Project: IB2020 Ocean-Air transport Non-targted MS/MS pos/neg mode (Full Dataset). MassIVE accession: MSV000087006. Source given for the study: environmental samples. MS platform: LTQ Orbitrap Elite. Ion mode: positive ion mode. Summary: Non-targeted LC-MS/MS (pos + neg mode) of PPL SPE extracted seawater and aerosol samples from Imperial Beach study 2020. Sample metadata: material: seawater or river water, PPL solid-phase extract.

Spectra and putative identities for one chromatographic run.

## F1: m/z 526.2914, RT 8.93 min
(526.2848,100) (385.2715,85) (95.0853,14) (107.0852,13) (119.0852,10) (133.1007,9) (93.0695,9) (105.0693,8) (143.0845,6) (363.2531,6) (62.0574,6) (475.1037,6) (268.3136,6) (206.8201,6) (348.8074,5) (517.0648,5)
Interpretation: Lipid: LPE 22:6 (C27H44NO7P, [M+H]+).
Annotated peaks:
- 93.0695 C7H9+
- 95.0853 C7H11+
- 105.0693 C8H9+
- 107.0852 C8H11+
- 119.0852 C9H11+
- 133.1007 C10H13+
- 143.0845 C11H11+
- 385.2715 C25H37O3+ loss of C2H8NO4P
- 526.2848 C27H45NO7P+ precursor

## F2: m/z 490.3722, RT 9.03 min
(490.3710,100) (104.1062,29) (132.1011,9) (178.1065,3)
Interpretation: Ion formula C26H52NO7+; adduct and structure open.
Annotated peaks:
- 104.1062 C5H14NO+
- 132.1011 C6H14NO2+
- 178.1065 C7H16NO4+
- 490.3710 C26H52NO7+ precursor

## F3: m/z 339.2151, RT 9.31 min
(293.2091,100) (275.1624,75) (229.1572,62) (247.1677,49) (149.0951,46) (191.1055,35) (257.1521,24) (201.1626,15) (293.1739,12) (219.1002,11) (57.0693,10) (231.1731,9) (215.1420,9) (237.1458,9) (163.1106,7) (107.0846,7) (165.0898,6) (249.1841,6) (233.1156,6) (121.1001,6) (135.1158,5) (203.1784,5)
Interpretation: Ion formula C19H31O5+; adduct and structure open.
Annotated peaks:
- 57.0693 C4H9+
- 107.0846 C8H11+
- 121.1001 C9H13+
- 135.1158 C10H15+
- 149.0951 C10H13O+ loss of C9H18O4
- 163.1106 C11H15O+ loss of C8H16O4
- 165.0898 C10H13O2+ loss of C9H18O3
- 191.1055 C12H15O2+ loss of C7H16O3
- 201.1626 C15H21+ loss of C4H10O5
- 203.1784 C15H23+ loss of C4H8O5
- 229.1572 C16H21O+ loss of C3H10O4
- 231.1731 C16H23O+ loss of C3H8O4
- 247.1677 C16H23O2+ loss of C3H8O3
- 249.1841 C16H25O2+ loss of C3H6O3
- 257.1521 C17H21O2+ loss of C2H10O3
- 275.1624 C17H23O3+ loss of C2H8O2
- 293.2091 C18H29O3+ loss of CH2O2

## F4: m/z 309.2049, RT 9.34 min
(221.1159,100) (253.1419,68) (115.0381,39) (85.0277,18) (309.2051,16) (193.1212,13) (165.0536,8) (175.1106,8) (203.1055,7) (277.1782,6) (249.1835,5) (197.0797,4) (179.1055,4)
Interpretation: Ion formula C18H29O4+; adduct and structure open.
Annotated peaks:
- 85.0277 C4H5O2+
- 115.0381 C5H7O3+ loss of C13H22O
- 165.0536 C9H9O3+ loss of C9H20O
- 175.1106 C12H15O+ loss of C6H14O3
- 179.1055 C11H15O2+ loss of C7H14O2
- 193.1212 C12H17O2+ loss of C6H12O2
- 197.0797 C10H13O4+ loss of C8H16
- 221.1159 C13H17O3+ loss of C5H12O
- 249.1835 C16H25O2+ loss of C2H4O2
- 253.1419 C14H21O4+ loss of C4H8
- 277.1782 C17H25O3+ loss of CH4O
- 309.2051 C18H29O4+ precursor

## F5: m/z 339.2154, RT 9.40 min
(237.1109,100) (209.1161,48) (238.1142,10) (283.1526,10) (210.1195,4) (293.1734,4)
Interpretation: Ion C19H31O5+, likely [M+H]+ of C19H30O5; structure open. Likely class: Carboxylic acids and derivatives.
Annotated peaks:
- 209.1161 C12H17O3+ loss of C7H14O2
- 237.1109 C13H17O4+ loss of C6H14O
- 283.1526 C15H23O5+ loss of C4H8
- 293.1734 C17H25O4+ loss of C2H6O

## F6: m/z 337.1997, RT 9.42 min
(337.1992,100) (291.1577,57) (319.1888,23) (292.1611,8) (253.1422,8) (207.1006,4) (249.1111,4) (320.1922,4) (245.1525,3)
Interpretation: Ion C19H29O5+, likely [M+H]+ of C19H28O5; structure open.
Annotated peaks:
- 207.1006 C12H15O3+ loss of C7H14O2
- 245.1525 C16H21O2+ loss of C3H8O3
- 249.1111 C14H17O4+ loss of C5H12O
- 253.1422 C14H21O4+ loss of C5H8O
- 291.1577 C17H23O4+ loss of C2H6O
- 319.1888 C19H27O4+ loss of H2O
- 337.1992 C19H29O5+ precursor

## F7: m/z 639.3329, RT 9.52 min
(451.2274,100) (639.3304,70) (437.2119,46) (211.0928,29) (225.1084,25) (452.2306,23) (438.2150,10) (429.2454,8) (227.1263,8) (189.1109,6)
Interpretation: Ion C31H52NaO12+, likely [M+Na]+ of C31H52O12; structure open. Likely class: Glycerolipids.
Annotated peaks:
- 189.1109 C9H17O4+
- 211.0928 C9H16NaO4+
- 225.1084 C10H18NaO4+
- 227.1263 C12H19O4+
- 429.2454 C22H37O8+
- 437.2119 C21H34NaO8+
- 451.2274 C22H36NaO8+ loss of C9H16O4
- 639.3304 C31H52NaO12+ precursor

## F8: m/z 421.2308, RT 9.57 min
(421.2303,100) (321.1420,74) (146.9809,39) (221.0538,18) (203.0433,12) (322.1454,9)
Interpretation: Ion C18H39NaO7P+, likely [M+Na]+ of C18H39O7P; structure open. Likely class: Organic phosphoric acids and derivatives.
Ranked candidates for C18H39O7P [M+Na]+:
- 0.17 Tri(butoxyethyl)phosphate, CCCCOCCOP(=O)(OCCOCCCC)OCCOCCCC
- 0.83 other
Annotated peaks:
- 146.9809 C2H5NaO4P+
- 203.0433 C6H13NaO4P+
- 221.0538 C6H15NaO5P+
- 321.1420 C12H27NaO6P+ loss of C6H12O
- 421.2303 C18H39NaO7P+ precursor

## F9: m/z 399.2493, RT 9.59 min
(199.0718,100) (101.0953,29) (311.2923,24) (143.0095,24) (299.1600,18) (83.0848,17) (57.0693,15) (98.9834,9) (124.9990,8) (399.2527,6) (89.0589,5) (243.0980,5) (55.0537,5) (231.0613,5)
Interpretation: Neutral formula C18H39O7P ([M+H]+); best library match Tri(butoxyethyl)phosphate, SMILES CCCCOCCOP(=O)(OCCOCCCC)OCCOCCCC. Class: Organic acids and derivatives / Organic phosphoric acids and derivatives.
Annotated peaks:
- 57.0693 C4H9+
- 83.0848 C6H11+
- 98.9834 H4O4P+
- 101.0953 C6H13O+
- 124.9990 C2H6O4P+
- 143.0095 C2H8O5P+
- 199.0718 C6H16O5P+
- 243.0980 C8H20O6P+ loss of C10H20O
- 299.1600 C12H28O6P+ loss of C6H12O

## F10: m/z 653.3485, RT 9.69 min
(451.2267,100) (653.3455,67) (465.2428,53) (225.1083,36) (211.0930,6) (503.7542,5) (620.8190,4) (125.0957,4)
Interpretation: Ion C32H54NaO12+, likely [M+Na]+ of C32H54O12; structure open.
Annotated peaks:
- 125.0957 C8H13O+
- 211.0930 C9H16NaO4+
- 225.1083 C10H18NaO4+
- 451.2267 C22H36NaO8+
- 465.2428 C23H38NaO8+ loss of C9H16O4
- 653.3455 C32H54NaO12+ precursor

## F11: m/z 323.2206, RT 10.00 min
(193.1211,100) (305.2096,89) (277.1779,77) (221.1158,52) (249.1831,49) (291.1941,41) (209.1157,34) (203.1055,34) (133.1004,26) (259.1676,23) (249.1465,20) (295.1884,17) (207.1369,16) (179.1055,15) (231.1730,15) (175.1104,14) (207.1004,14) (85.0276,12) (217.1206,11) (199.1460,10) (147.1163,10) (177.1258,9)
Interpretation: Ion formula C19H31O4+; adduct and structure open.
Annotated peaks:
- 85.0276 C4H5O2+
- 133.1004 C10H13+ loss of C9H18O4
- 147.1163 C11H15+ loss of C8H16O4
- 175.1104 C12H15O+ loss of C7H16O3
- 177.1258 C12H17O+ loss of C7H14O3
- 179.1055 C11H15O2+ loss of C8H16O2
- 193.1211 C12H17O2+ loss of C7H14O2
- 207.1004 C12H15O3+ loss of C7H16O
- 207.1369 C13H19O2+ loss of C6H12O2
- 209.1157 C12H17O3+ loss of C7H14O
- 221.1158 C13H17O3+ loss of C6H14O
- 231.1730 C16H23O+ loss of C3H8O3
- 249.1465 C15H21O3+ loss of C4H10O
- 249.1831 C16H25O2+ loss of C3H6O2
- 259.1676 C17H23O2+ loss of C2H8O2
- 277.1779 C17H25O3+ loss of C2H6O
- 291.1941 C18H27O3+ loss of CH4O
- 295.1884 C17H27O4+ loss of C2H4
- 305.2096 C19H29O3+ loss of H2O

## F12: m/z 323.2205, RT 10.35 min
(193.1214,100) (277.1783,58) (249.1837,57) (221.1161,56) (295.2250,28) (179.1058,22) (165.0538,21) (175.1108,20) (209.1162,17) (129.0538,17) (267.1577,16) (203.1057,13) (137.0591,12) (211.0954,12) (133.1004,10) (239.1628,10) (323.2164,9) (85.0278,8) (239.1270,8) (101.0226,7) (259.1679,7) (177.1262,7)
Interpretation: Ion formula C19H31O4+; adduct and structure open.
Annotated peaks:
- 85.0278 C4H5O2+
- 101.0226 C4H5O3+
- 129.0538 C6H9O3+ loss of C13H22O
- 133.1004 C10H13+ loss of C9H18O4
- 137.0591 C8H9O2+ loss of C11H22O2
- 165.0538 C9H9O3+ loss of C10H22O
- 175.1108 C12H15O+ loss of C7H16O3
- 177.1262 C12H17O+ loss of C7H14O3
- 179.1058 C11H15O2+ loss of C8H16O2
- 193.1214 C12H17O2+ loss of C7H14O2
- 209.1162 C12H17O3+ loss of C7H14O
- 211.0954 C11H15O4+ loss of C8H16
- 221.1161 C13H17O3+ loss of C6H14O
- 239.1270 C13H19O4+ loss of C6H12
- 239.1628 C14H23O3+ loss of C5H8O
- 249.1837 C16H25O2+ loss of C3H6O2
- 259.1679 C17H23O2+ loss of C2H8O2
- 267.1577 C15H23O4+ loss of C4H8
- 277.1783 C17H25O3+ loss of C2H6O
- 295.2250 C18H31O3+ loss of CO
- 323.2164 C19H31O4+ precursor

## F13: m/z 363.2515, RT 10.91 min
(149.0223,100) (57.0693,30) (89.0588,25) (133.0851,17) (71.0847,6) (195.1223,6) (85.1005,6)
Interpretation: Ion C22H35O4+, likely [M+H]+ of C22H34O4; structure open. Likely class: Benzene and substituted derivatives.
Ranked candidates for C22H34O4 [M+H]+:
- 0.20 Diisoheptyl phthalate, CC(C)CCCCOC(=O)c1ccccc1C(=O)OCCCCC(C)C
- 0.20 Diheptyl phthalate, CCCCCCCOC(=O)c1ccccc1C(=O)OCCCCCCC
- 0.05 bis(2,4-dimethylpentan-3-yl) benzene-1,2-dicarboxylate, CC(C)C(OC(=O)c1ccccc1C(=O)OC(C(C)C)C(C)C)C(C)C
- 0.55 other
Annotated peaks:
- 57.0693 C4H9+
- 71.0847 C5H11+
- 85.1005 C6H13+
- 149.0223 C8H5O3+

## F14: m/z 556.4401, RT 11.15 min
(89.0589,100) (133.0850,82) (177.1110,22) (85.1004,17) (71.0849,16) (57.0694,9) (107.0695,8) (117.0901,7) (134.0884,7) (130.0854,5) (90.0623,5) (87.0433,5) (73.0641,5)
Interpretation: Ion formula C28H62NO9+; adduct and structure open. Likely class: Organooxygen compounds.
Annotated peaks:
- 57.0694 C4H9+
- 71.0849 C5H11+
- 73.0641 C4H9O+
- 85.1004 C6H13+
- 87.0433 C4H7O2+
- 89.0589 C4H9O2+
- 107.0695 C4H11O3+
- 117.0901 C6H13O2+
- 133.0850 C6H13O3+
- 177.1110 C8H17O4+

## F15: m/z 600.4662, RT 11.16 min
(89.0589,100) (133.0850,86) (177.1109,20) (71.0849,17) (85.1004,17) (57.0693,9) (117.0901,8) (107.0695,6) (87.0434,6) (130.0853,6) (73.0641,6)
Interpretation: Ion formula C30H66NO10+; adduct and structure open. Likely class: Organooxygen compounds.
Annotated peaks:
- 57.0693 C4H9+
- 71.0849 C5H11+
- 73.0641 C4H9O+
- 85.1004 C6H13+
- 87.0434 C4H7O2+
- 89.0589 C4H9O2+
- 107.0695 C4H11O3+
- 117.0901 C6H13O2+
- 133.0850 C6H13O3+
- 177.1109 C8H17O4+

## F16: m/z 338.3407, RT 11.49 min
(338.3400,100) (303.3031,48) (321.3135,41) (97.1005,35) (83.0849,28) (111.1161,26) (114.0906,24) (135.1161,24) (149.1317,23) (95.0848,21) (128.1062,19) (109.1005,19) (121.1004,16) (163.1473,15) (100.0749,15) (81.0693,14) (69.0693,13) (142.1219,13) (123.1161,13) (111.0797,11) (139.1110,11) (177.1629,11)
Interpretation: FA 22:1 amide, C22H43NO, [M+H]+ (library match). The chain is known only by its carbons and double bonds. Belongs to fatty acid amide.
Annotated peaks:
- 69.0693 C5H9+
- 81.0693 C6H9+
- 83.0849 C6H11+
- 95.0848 C7H11+
- 97.1005 C7H13+
- 100.0749 C5H10NO+
- 109.1005 C8H13+
- 111.0797 C7H11O+
- 111.1161 C8H15+
- 114.0906 C6H12NO+
- 121.1004 C9H13+
- 123.1161 C9H15+
- 128.1062 C7H14NO+
- 135.1161 C10H15+
- 139.1110 C9H15O+ loss of C13H29N
- 142.1219 C8H16NO+ loss of C14H28
- 149.1317 C11H17+ loss of C11H27NO
- 163.1473 C12H19+ loss of C10H25NO
- 177.1629 C13H21+ loss of C9H23NO
- 303.3031 C22H39+ loss of H2O + NH3
- 321.3135 C22H41O+ loss of NH3
- 338.3400 C22H44NO+ precursor

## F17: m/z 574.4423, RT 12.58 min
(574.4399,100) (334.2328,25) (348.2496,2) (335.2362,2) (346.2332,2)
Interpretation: Ion C33H61NNaO5+, likely [M+Na]+ of C33H61NO5; structure open. Likely class: Carboxylic acids and derivatives.
Ranked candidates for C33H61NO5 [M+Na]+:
- 0.24 CC(C)CCCCCCCC=CCCC(=O)OC(CCCCCCCCCCC(C)C)CC(=O)NCC(=O)O
- 0.13 2-[8-[(Z)-pentadec-9-enoyl]oxyhexadecanoylamino]acetic acid, CCCCCC=CCCCCCCCC(=O)OC(CCCCCCCC)CCCCCCC(=O)NCC(=O)O
- 0.63 other
Annotated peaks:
- 334.2328 C18H33NNaO3+
- 346.2332 C19H33NNaO3+
- 348.2496 C19H35NNaO3+
- 574.4399 C33H61NNaO5+ precursor

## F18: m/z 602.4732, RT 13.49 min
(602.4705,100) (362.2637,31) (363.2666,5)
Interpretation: Ion C35H65NNaO5+, likely [M+Na]+ of C35H65NO5; structure open. Likely class: Carboxylic acids and derivatives.
Ranked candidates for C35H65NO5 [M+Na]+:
- 0.13 COC(=O)CNC(=O)CC(CCCCCCCCCCCC(C)C)OC(=O)CCC=CCCCCCCCC(C)C
- 0.12 2-[9-[(Z)-pentadec-9-enoyl]oxyoctadecanoylamino]acetic acid, CCCCCC=CCCCCCCCC(=O)OC(CCCCCCCCC)CCCCCCCC(=O)NCC(=O)O
- 0.07 CC(C)CCCCCCCC=CCCC(=O)OC(CCCCCCCCCCCCC(C)C)CC(=O)NCC(=O)O (in silico)
- 0.68 other
Annotated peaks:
- 362.2637 C20H37NNaO3+
- 602.4705 C35H65NNaO5+ precursor

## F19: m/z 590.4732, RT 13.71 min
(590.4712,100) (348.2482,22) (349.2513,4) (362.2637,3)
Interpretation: Ion C34H65NNaO5+, likely [M+Na]+ of C34H65NO5; structure open. Likely class: Carboxylic acids and derivatives.
Ranked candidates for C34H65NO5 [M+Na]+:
- 0.30 CC(C)CCCCCCCCCCCC(=O)OC(CCCCCCCCCCCC(C)C)CC(=O)NCC(=O)O
- 0.19 NAGly 15:0/17:0, CCCCCCCCCCCCCCC(=O)OC(CCCCCCCC)CCCCCCCC(=O)NCC(=O)O
- 0.06 CCCCCCCCCCCCCCC(CC(=O)NCC(=O)O)OC(=O)CCCCCCCCCCCC(C)C
- 0.45 other
Annotated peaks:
- 348.2482 C19H35NNaO3+
- 362.2637 C20H37NNaO3+
- 590.4712 C34H65NNaO5+ precursor

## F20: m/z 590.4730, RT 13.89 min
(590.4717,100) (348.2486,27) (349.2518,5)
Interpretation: Ion C34H65NNaO5+, likely [M+Na]+ of C34H65NO5; structure open. Likely class: Carboxylic acids and derivatives.
Ranked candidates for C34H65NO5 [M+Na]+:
- 0.30 CC(C)CCCCCCCCCCCC(=O)OC(CCCCCCCCCCCC(C)C)CC(=O)NCC(=O)O
- 0.19 NAGly 15:0/17:0, CCCCCCCCCCCCCCC(=O)OC(CCCCCCCC)CCCCCCCC(=O)NCC(=O)O
- 0.06 CCCCCCCCCCCCCCC(CC(=O)NCC(=O)O)OC(=O)CCCCCCCCCCCC(C)C
- 0.45 other
Annotated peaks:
- 348.2486 C19H35NNaO3+
- 590.4717 C34H65NNaO5+ precursor
